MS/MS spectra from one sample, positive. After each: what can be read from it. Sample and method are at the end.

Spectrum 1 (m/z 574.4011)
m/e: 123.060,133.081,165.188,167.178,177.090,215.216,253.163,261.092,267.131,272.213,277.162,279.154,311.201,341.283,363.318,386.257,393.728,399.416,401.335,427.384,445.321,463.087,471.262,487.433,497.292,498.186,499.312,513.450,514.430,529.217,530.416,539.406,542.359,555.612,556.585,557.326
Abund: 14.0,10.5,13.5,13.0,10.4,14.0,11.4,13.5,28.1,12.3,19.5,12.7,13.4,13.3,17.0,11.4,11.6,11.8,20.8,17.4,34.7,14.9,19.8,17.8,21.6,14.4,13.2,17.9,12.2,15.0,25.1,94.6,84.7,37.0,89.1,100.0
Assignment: Unknown. Eluted at 372 s.

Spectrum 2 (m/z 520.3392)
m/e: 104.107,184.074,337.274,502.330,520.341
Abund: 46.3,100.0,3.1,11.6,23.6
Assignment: Level 3: LPC 18:2 | C26H50NO7P | [M+H]+. Eluted at 409 s.
Peaks:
104.107 = C5H14NO+
184.074 = C5H15NO4P+
502.330 = C26H49NO6P+ loss of H2O
520.341 = C26H51NO7P+ precursor

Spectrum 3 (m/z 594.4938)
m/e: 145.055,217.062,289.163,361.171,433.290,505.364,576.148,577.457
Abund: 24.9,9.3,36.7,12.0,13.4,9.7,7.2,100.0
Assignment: Unknown. Eluted at 421 s.

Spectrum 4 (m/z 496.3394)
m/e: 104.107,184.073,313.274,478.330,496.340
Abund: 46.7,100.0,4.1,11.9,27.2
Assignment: lysophosphatidylcholine; LPC 16:0; C24H50NO7P; [M+H]+. Eluted at 451 s.
Peaks:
104.107 = C5H14NO+
184.073 = C5H15NO4P+
313.274 = C19H37O3+
478.330 = C24H49NO6P+ loss of H2O
496.340 = C24H51NO7P+ precursor

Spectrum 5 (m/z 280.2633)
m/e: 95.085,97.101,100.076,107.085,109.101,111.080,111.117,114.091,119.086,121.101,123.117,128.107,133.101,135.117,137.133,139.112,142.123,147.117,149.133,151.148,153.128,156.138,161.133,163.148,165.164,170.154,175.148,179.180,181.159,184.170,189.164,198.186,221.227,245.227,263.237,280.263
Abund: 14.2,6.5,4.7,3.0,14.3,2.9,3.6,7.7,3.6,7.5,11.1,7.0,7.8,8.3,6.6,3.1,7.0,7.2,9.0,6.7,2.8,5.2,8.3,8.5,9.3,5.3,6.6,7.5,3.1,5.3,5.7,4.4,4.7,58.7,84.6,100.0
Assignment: The ion is C18H34NO+. Class: Fatty Acyls. Eluted at 520 s.
Peaks:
95.085 = C7H11+
97.101 = C7H13+
100.076 = C5H10NO+
109.101 = C8H13+
111.117 = C8H15+
114.091 = C6H12NO+
119.086 = C9H11+
121.101 = C9H13+
123.117 = C9H15+
128.107 = C7H14NO+
133.101 = C10H13+
135.117 = C10H15+
137.133 = C10H17+
142.123 = C8H16NO+
147.117 = C11H15+
149.133 = C11H17+
151.148 = C11H19+
156.138 = C9H18NO+
163.148 = C12H19+
165.164 = C12H21+
170.154 = C10H20NO+
179.180 = C13H23+
184.170 = C11H22NO+ loss of C7H12
198.186 = C12H24NO+ loss of C6H10
221.227 = C16H29+ loss of C2H5NO
245.227 = C18H29+ loss of H2O + NH3
263.237 = C18H31O+ loss of NH3
280.263 = C18H34NO+ precursor

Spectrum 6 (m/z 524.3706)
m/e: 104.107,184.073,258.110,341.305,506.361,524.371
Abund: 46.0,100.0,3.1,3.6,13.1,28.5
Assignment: Fragments are those of a lysophosphatidylcholine. Mass fits LPC 18:0, C26H54NO7P, as [M+H]+. Eluted at 544 s.
Peaks:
104.107 = C5H14NO+
184.073 = C5H15NO4P+
506.361 = C26H53NO6P+ loss of H2O
524.371 = C26H55NO7P+ precursor

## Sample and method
Organism or sample type: Homo sapiens
Acquired on: LTQ Velos ETD
Study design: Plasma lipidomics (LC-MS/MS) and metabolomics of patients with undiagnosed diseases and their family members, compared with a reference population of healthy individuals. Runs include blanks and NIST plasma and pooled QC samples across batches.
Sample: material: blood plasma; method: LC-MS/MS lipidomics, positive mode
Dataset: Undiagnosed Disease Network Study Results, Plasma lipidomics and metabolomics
